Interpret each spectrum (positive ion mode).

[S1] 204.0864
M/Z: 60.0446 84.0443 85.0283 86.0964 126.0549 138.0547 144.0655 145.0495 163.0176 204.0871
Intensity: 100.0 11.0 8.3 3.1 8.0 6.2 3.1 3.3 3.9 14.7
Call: Composition C8H14NO5+; not identified further. Confidence 0.99. Retention 446 s.
Fragment ions: 60.0446 C2H6NO+ | 84.0443 C4H6NO+ | 85.0283 C4H5O2+ | 126.0549 C6H8NO2+ loss of C2H6O3 | 138.0547 C7H8NO2+ loss of CH6O3 | 204.0871 C8H14NO5+ precursor

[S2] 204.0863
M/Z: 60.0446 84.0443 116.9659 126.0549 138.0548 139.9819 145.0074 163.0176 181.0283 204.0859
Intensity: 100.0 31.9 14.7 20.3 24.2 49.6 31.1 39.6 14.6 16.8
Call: Composition C8H14NO5+; not identified further. Confidence 0.94. Retention 381 s.
Structure candidates, most likely first: N-Acetyl-glucopyranosylamine, CC(=O)NC1OC(CO)C(O)C(O)C1O as [M+H-H2O]+: 0.18 | N-acetylglucosamine, CC(=O)NC1C(O)OC(CO)C(O)C1O as [M+H-H2O]+: 0.06 | CC(=O)NC1C(O)C2COC(O2)C1O as [M+H]+: 0.06 | not listed: 0.70
Fragment ions: 60.0446 C2H6NO+ | 84.0443 C4H6NO+ | 126.0549 C6H8NO2+ loss of C2H6O3 | 138.0548 C7H8NO2+ loss of CH6O3 | 204.0859 C8H14NO5+ precursor

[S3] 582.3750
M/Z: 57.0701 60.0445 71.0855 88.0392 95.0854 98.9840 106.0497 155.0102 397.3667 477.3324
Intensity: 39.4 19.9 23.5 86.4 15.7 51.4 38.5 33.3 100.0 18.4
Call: [M+H]+ of LPS 22:0, C28H56NO9P. Confidence 0.95. Retention 348 s.
Fragment ions: 57.0701 C4H9+ | 60.0445 C2H6NO+ | 71.0855 C5H11+ | 88.0392 C3H6NO2+ | 95.0854 C7H11+ | 98.9840 H4O4P+ | 106.0497 C3H8NO3+ | 155.0102 C3H8O5P+ | 397.3667 C25H49O3+ | 477.3324 C25H50O6P+

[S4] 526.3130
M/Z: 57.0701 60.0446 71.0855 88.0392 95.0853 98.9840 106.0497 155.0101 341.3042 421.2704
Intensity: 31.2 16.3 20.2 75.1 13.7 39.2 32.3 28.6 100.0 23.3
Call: [M+H]+ of LPS 18:0, C24H48NO9P. Confidence 0.95. Retention 347 s.
Fragment ions: 57.0701 C4H9+ | 60.0446 C2H6NO+ | 71.0855 C5H11+ | 88.0392 C3H6NO2+ | 95.0853 C7H11+ | 98.9840 H4O4P+ | 106.0497 C3H8NO3+ | 155.0101 C3H8O5P+ | 341.3042 C21H41O3+ | 421.2704 C21H42O6P+

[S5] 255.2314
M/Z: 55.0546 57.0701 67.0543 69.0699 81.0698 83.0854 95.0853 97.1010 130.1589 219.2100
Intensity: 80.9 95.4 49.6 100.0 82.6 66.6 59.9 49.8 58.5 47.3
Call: Composition C16H31O2+; not identified further. Class: Fatty Acyls. Confidence 1.00. Retention 398 s.
Fragment ions: 55.0546 C4H7+ | 57.0701 C4H9+ | 67.0543 C5H7+ | 69.0699 C5H9+ | 81.0698 C6H9+ | 83.0854 C6H11+ | 95.0853 C7H11+ | 97.1010 C7H13+ | 219.2100 C16H27+ loss of 2 H2O

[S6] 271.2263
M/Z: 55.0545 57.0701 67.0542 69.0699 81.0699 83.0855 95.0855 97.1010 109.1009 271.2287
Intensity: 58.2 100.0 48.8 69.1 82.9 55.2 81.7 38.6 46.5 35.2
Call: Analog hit: MG 18:1 | [M+H-H2O]+ | delta -68.0626 | -C5H8. Ion formula C16H31O3+. The link is tentative. Retention 402 s.
Fragment ions: 55.0545 C4H7+ | 57.0701 C4H9+ | 67.0542 C5H7+ | 69.0699 C5H9+ | 81.0699 C6H9+ | 83.0855 C6H11+ | 95.0855 C7H11+ | 97.1010 C7H13+ | 109.1009 C8H13+ | 271.2287 C16H31O3+ precursor

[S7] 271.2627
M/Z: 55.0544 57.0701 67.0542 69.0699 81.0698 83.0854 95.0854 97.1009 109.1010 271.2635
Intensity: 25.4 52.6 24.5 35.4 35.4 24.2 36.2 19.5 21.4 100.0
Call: Ion C17H35O2+, likely [M+H]+ of C17H34O2; structure open. Class: Fatty Acyls. Confidence 0.97. Retention 437 s.
Fragment ions: 55.0544 C4H7+ | 57.0701 C4H9+ | 67.0542 C5H7+ | 69.0699 C5H9+ | 81.0698 C6H9+ | 83.0854 C6H11+ | 95.0854 C7H11+ | 97.1009 C7H13+ | 109.1010 C8H13+ | 271.2635 C17H35O2+ precursor

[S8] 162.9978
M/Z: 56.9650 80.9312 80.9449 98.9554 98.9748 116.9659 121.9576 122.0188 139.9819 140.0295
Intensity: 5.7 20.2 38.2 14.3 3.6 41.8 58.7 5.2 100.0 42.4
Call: No annotation. Retention 358 s.

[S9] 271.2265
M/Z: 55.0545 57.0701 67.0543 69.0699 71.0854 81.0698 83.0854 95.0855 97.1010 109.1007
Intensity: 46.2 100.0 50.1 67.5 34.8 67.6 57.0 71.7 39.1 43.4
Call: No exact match. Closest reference: MG 18:1 ([M+H-H2O]+ 339.2894), shifted by -68.0626 (-C5H8). Ion formula C16H31O3+. The formula is firmer than the structure. Retention 433 s.
Fragment ions: 55.0545 C4H7+ | 57.0701 C4H9+ | 67.0543 C5H7+ | 69.0699 C5H9+ | 71.0854 C5H11+ | 81.0698 C6H9+ | 83.0854 C6H11+ | 95.0855 C7H11+ | 97.1010 C7H13+ | 109.1007 C8H13+

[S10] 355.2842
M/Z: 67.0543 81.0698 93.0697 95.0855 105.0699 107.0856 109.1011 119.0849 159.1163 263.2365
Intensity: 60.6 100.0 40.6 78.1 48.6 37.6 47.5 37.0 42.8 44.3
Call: Composition C21H39O4+; not identified further. Confidence 1.00. Retention 421 s.
Fragment ions: 67.0543 C5H7+ | 81.0698 C6H9+ | 93.0697 C7H9+ | 95.0855 C7H11+ | 105.0699 C8H9+ | 107.0856 C8H11+ | 109.1011 C8H13+ | 119.0849 C9H11+ | 159.1163 C12H15+ | 263.2365 C18H31O+ loss of C3H8O3

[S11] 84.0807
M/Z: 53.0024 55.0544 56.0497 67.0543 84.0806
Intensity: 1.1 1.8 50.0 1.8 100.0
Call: Composition C5H10N+; not identified further. Confidence 1.00. Retention 385 s.
Fragment ions: 56.0497 C3H6N+ loss of C2H4 | 84.0806 C5H10N+ precursor

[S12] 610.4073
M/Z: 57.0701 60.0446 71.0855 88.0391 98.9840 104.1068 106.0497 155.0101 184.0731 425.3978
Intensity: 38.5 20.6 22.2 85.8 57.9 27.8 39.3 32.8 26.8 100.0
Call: [M+H]+ of LPS 24:0, C30H60NO9P. Confidence 0.94. Retention 348 s.
Fragment ions: 57.0701 C4H9+ | 60.0446 C2H6NO+ | 71.0855 C5H11+ | 88.0391 C3H6NO2+ | 98.9840 H4O4P+ | 104.1068 C5H14NO+ | 106.0497 C3H8NO3+ | 155.0101 C3H8O5P+ | 184.0731 C5H15NO4P+ | 425.3978 C27H53O3+

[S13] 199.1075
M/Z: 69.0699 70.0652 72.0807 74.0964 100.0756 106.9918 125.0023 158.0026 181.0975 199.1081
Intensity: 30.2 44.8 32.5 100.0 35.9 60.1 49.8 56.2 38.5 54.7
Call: Composition C9H15N2O3+; not identified further. Confidence 0.97. Retention 356 s.
Structure candidates for C9H14N2O3 [M+H]+, most likely first: Metharbital, CCC1(CC)C(=O)NC(=O)N(C)C1=O: 0.35 | not listed: 0.65
Fragment ions: 69.0699 C5H9+ | 70.0652 C4H8N+ | 72.0807 C4H10N+ | 74.0964 C4H12N+ | 100.0756 C5H10NO+ loss of C4H5NO2 | 181.0975 C9H13N2O2+ loss of H2O | 199.1081 C9H15N2O3+ precursor

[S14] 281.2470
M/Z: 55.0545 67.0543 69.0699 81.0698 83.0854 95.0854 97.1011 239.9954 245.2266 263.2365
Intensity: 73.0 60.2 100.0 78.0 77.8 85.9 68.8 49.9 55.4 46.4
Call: Composition C18H33O2+; not identified further. Class: Fatty Acyls. Confidence 1.00. Retention 410 s.
Fragment ions: 55.0545 C4H7+ | 67.0543 C5H7+ | 69.0699 C5H9+ | 81.0698 C6H9+ | 83.0854 C6H11+ | 95.0854 C7H11+ | 97.1011 C7H13+ | 245.2266 C18H29+ loss of 2 H2O | 263.2365 C18H31O+ loss of H2O

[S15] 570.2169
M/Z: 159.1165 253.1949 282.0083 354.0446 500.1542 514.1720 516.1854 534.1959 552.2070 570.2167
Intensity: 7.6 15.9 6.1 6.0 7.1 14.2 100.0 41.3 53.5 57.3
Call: Level 4: C26H36NO13+. Retention 351 s.
Fragment ions: 159.1165 C12H15+ | 253.1949 C19H25+ | 282.0083 C7H8NO11+ | 354.0446 C14H12NO10+ | 500.1542 C25H26NO10+ loss of CH10O3 | 516.1854 C26H30NO10+ loss of 3 H2O | 534.1959 C26H32NO11+ loss of 2 H2O | 552.2070 C26H34NO12+ loss of H2O | 570.2167 C26H36NO13+ precursor

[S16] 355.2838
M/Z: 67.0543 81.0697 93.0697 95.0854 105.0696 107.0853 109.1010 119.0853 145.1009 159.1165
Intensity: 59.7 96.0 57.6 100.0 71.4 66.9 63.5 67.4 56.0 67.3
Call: Composition C21H39O4+; not identified further. Confidence 1.00. Retention 357 s.
Fragment ions: 67.0543 C5H7+ | 81.0697 C6H9+ | 93.0697 C7H9+ | 95.0854 C7H11+ | 105.0696 C8H9+ | 107.0853 C8H11+ | 109.1010 C8H13+ | 119.0853 C9H11+ | 145.1009 C11H13+ | 159.1165 C12H15+

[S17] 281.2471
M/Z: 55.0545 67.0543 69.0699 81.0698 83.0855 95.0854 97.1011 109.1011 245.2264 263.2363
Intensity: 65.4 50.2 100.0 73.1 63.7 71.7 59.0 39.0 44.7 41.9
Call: FA 18:2, C18H32O2, [M+H]+ (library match). (fatty acid). Retention 447 s.
Fragment ions: 55.0545 C4H7+ | 67.0543 C5H7+ | 69.0699 C5H9+ | 81.0698 C6H9+ | 83.0855 C6H11+ | 95.0854 C7H11+ | 97.1011 C7H13+ | 109.1011 C8H13+ | 245.2264 C18H29+ loss of 2 H2O | 263.2363 C18H31O+ loss of H2O

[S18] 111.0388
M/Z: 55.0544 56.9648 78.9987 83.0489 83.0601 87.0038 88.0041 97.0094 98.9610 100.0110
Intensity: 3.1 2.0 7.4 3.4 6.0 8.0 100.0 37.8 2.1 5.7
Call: Not annotated. Retention 356 s.

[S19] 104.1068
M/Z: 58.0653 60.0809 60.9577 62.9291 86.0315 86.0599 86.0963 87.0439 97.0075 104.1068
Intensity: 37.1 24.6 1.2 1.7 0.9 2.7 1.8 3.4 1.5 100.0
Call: Choline, C[N+](C)(C)CCO; C5H14NO, [M]+. No standard was run. Class: Organonitrogen compounds. Confidence 0.97. Retention 417 s.
Structure candidates for C5H14NO [M]+, most likely first: Choline, C[N+](C)(C)CCO: 0.97 | not listed: 0.03
Fragment ions: 58.0653 C3H8N+ dimethyliminium | 60.0809 C3H10N+ protonated trimethylamine | 86.0963 C5H12N+ loss of H2O | 104.1068 C5H14NO+ precursor

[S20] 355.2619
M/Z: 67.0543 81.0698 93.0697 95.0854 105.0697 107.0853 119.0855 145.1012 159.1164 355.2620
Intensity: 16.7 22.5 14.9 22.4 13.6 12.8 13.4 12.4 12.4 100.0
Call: Composition C24H35O2+; not identified further. Class: Steroids and steroid derivatives. Confidence 1.00. Retention 351 s.
Fragment ions: 67.0543 C5H7+ | 81.0698 C6H9+ | 93.0697 C7H9+ | 95.0854 C7H11+ | 105.0697 C8H9+ | 107.0853 C8H11+ | 119.0855 C9H11+ | 145.1012 C11H13+ | 159.1164 C12H15+ | 355.2620 C24H35O2+ precursor

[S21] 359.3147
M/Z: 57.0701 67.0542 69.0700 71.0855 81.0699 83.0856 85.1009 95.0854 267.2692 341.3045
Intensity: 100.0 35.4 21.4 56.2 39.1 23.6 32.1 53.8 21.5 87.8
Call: Ion C21H43O4+, likely [M+H]+ of C21H42O4; structure open. Class: Glycerolipids. Confidence 1.00. Retention 443 s.
Fragment ions: 57.0701 C4H9+ | 67.0542 C5H7+ | 69.0700 C5H9+ | 71.0855 C5H11+ | 81.0699 C6H9+ | 83.0856 C6H11+ | 85.1009 C6H13+ | 95.0854 C7H11+ | 341.3045 C21H41O3+ loss of H2O

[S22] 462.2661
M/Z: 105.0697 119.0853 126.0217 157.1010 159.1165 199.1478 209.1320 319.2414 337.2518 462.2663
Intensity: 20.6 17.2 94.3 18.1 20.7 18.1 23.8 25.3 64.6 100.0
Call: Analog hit: Taurocholic acid | CC(CCC(=O)NCCS(=O)(=O)O)C1CCC2C3C(O)CC4CC(O)CCC4(C)C3CC(O)C12C | [M+H-2H2O]+ | delta -18.0106 | -H2O. That gives C26H40NO4S+. Retention 359 s.
Fragment ions: 105.0697 C8H9+ | 119.0853 C9H11+ | 126.0217 C2H8NO3S+ | 157.1010 C12H13+ | 159.1165 C12H15+ | 199.1478 C15H19+ | 209.1320 C16H17+ | 319.2414 C24H31+ | 337.2518 C24H33O+ | 462.2663 C26H40NO4S+ precursor

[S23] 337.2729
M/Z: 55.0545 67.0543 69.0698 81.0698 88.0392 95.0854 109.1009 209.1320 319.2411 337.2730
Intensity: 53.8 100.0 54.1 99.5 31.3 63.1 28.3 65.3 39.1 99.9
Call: Composition C21H37O3+; not identified further. Confidence 0.92. Retention 355 s.
Fragment ions: 55.0545 C4H7+ | 67.0543 C5H7+ | 69.0698 C5H9+ | 81.0698 C6H9+ | 95.0854 C7H11+ | 109.1009 C8H13+ | 337.2730 C21H37O3+ precursor

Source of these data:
Source: Mus musculus
MS platform: Q Exactive
Study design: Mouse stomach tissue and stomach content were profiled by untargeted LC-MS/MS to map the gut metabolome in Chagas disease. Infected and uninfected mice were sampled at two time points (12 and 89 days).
Health: uninfected
Method: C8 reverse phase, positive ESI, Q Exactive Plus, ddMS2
Time: 89 days
Stomach position: middle
Material: stomach tissue
Dataset: Mice GIMap Stomach Positive
